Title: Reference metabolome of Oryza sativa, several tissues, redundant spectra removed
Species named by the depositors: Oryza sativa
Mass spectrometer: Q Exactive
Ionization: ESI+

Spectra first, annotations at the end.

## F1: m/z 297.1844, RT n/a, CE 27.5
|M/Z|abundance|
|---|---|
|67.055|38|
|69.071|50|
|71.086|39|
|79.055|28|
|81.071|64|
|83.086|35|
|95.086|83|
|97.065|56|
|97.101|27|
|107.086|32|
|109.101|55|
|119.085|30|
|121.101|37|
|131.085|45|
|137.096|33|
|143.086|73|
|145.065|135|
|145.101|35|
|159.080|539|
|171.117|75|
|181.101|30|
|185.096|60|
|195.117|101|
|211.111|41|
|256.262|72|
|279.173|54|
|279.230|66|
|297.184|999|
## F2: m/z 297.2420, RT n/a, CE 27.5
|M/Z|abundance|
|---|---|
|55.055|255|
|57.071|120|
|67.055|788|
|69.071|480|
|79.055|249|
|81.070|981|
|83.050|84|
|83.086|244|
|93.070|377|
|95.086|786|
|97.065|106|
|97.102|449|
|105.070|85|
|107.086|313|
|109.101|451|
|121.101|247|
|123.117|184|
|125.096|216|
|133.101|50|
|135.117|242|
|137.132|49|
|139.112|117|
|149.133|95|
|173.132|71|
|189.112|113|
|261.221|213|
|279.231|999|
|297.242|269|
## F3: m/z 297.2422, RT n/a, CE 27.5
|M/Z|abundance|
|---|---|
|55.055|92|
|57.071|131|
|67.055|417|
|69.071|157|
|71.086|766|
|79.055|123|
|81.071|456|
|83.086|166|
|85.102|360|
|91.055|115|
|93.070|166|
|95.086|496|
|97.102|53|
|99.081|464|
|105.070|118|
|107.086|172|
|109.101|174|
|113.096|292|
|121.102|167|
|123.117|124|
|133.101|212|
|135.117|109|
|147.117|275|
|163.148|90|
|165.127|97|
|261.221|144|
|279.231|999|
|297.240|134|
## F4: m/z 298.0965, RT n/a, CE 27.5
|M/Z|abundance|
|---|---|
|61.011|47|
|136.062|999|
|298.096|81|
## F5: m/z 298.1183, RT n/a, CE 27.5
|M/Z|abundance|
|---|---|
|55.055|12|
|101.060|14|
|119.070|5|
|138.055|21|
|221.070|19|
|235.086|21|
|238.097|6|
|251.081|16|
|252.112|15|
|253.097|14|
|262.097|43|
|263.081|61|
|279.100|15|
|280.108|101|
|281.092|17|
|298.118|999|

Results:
F1 (297.1844): Composition C20H25O2+; not identified further.
Annotated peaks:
  m/z 297.184 C20H25O2+ (precursor)
  m/z 279.173 C20H23O+ (H2O lost)
  m/z 211.111 C15H15O+ (C5H10O lost)
  m/z 195.117 C15H15+ (C5H10O2 lost)
  m/z 185.096 C13H13O+ (C7H12O lost)
  m/z 181.101 C14H13+ (C6H12O2 lost)
  m/z 171.117 C13H15+ (C7H10O2 lost)
  m/z 159.080 C11H11O+ (C9H14O lost)
  m/z 145.101 C11H13+ (C9H12O2 lost)
  m/z 145.065 C10H9O+ (C10H16O lost)
  m/z 143.086 C11H11+ (C9H14O2 lost)
  m/z 137.096 C9H13O+ (C11H12O lost)
  m/z 131.085 C10H11+ (C10H14O2 lost)
  m/z 121.101 C9H13+ (C11H12O2 lost)
  m/z 119.085 C9H11+ (C11H14O2 lost)
  m/z 109.101 C8H13+ (C12H12O2 lost)
  m/z 107.086 C8H11+ (C12H14O2 lost)
  m/z 97.101 C7H13+
  m/z 97.065 C6H9O+
  m/z 95.086 C7H11+
  m/z 83.086 C6H11+
  m/z 81.071 C6H9+
  m/z 79.055 C6H7+
  m/z 71.086 C5H11+
  m/z 69.071 C5H9+
  m/z 67.055 C5H7+
F2 (297.2420): Composition C18H33O3+; not identified further. Confidence 1.00.
Annotated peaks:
  m/z 297.242 C18H33O3+ (precursor)
  m/z 279.231 C18H31O2+ (H2O lost)
  m/z 261.221 C18H29O+ (2 H2O lost)
  m/z 149.133 C11H17+ (C7H16O3 lost)
  m/z 139.112 C9H15O+ (C9H18O2 lost)
  m/z 137.132 C10H17+ (C8H16O3 lost)
  m/z 135.117 C10H15+ (C8H18O3 lost)
  m/z 133.101 C10H13+ (C8H20O3 lost)
  m/z 125.096 C8H13O+ (C10H20O2 lost)
  m/z 123.117 C9H15+ (C9H18O3 lost)
  m/z 121.101 C9H13+ (C9H20O3 lost)
  m/z 109.101 C8H13+ (C10H20O3 lost)
  m/z 107.086 C8H11+ (C10H22O3 lost)
  m/z 105.070 C8H9+ (C10H24O3 lost)
  m/z 97.102 C7H13+
  m/z 97.065 C6H9O+
  m/z 95.086 C7H11+
  m/z 93.070 C7H9+
  m/z 83.086 C6H11+
  m/z 83.050 C5H7O+
  m/z 81.070 C6H9+
  m/z 79.055 C6H7+
  m/z 69.071 C5H9+
  m/z 67.055 C5H7+
  m/z 57.071 C4H9+
  m/z 55.055 C4H7+
F3 (297.2422): Composition C18H33O3+; not identified further.
Annotated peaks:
  m/z 297.240 C18H33O3+ (precursor)
  m/z 279.231 C18H31O2+ (H2O lost)
  m/z 261.221 C18H29O+ (2 H2O lost)
  m/z 165.127 C11H17O+ (C7H16O2 lost)
  m/z 163.148 C12H19+ (C6H14O3 lost)
  m/z 147.117 C11H15+ (C7H18O3 lost)
  m/z 135.117 C10H15+ (C8H18O3 lost)
  m/z 133.101 C10H13+ (C8H20O3 lost)
  m/z 123.117 C9H15+ (C9H18O3 lost)
  m/z 121.102 C9H13+ (C9H20O3 lost)
  m/z 113.096 C7H13O+ (C11H20O2 lost)
  m/z 109.101 C8H13+ (C10H20O3 lost)
  m/z 107.086 C8H11+ (C10H22O3 lost)
  m/z 105.070 C8H9+ (C10H24O3 lost)
  m/z 99.081 C6H11O+ (C12H22O2 lost)
  m/z 97.102 C7H13+
  m/z 95.086 C7H11+
  m/z 93.070 C7H9+
  m/z 91.055 C7H7+
  m/z 85.102 C6H13+
  m/z 83.086 C6H11+
  m/z 81.071 C6H9+
  m/z 79.055 C6H7+
  m/z 71.086 C5H11+
  m/z 69.071 C5H9+
  m/z 67.055 C5H7+
  m/z 57.071 C4H9+
  m/z 55.055 C4H7+
F4 (298.0965): Neutral formula C11H15N5O3S ([M+H]+); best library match 5'-methylthioadenosine, SMILES c1nc(N)c2ncn(C3OC(CSC)C(O)C3O)c2n1.
Annotated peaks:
  m/z 298.096 C11H16N5O3S+ (precursor)
  m/z 136.062 C5H6N5+ protonated adenine
  m/z 61.011 C2H5S+
F5 (298.1183): C16H16N3O3+; most likely C16H15N3O3 as [M+H]+. No structure assigned.
Annotated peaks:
  m/z 298.118 C16H16N3O3+ (precursor)
  m/z 281.092 C16H13N2O3+ (NH3 lost)
  m/z 280.108 C16H14N3O2+ (H2O lost)
  m/z 279.100 C16H13N3O2+•
  m/z 263.081 C16H11N2O2+ (H2O + NH3 lost)
  m/z 262.097 C16H12N3O+ (2 H2O lost)
  m/z 253.097 C15H13N2O2+ (CH3NO lost)
  m/z 252.112 C15H14N3O+ (CH2O2 lost)
  m/z 238.097 C14H12N3O+ (C2H4O2 lost)
  m/z 235.086 C15H11N2O+ (CH5NO2 lost)
  m/z 221.070 C14H9N2O+ (C2H7NO2 lost)
  m/z 138.055 C7H8NO2+ (C9H8N2O lost)
  m/z 101.060 C5H9O2+ (C11H7N3O lost)
  m/z 55.055 C4H7+
Structure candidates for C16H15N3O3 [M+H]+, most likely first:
  4-[[6,7-bis(hydroxymethyl)-4-quinazolinyl]amino]phenol, OCc1cc2ncnc(Nc3ccc(O)cc3)c2cc1CO: 15%
  1,2,4-triamino-5-(2-hydroxyethyl)anthracene-9,10-dione, Nc1cc(N)c2c(c1N)C(=O)c1cccc(CCO)c1C2=O: 6%
  Cc1cc2c(cc1N)NC1(O)c3ccccc3C(=O)C1(O)N2: 6%
  something else: 73%
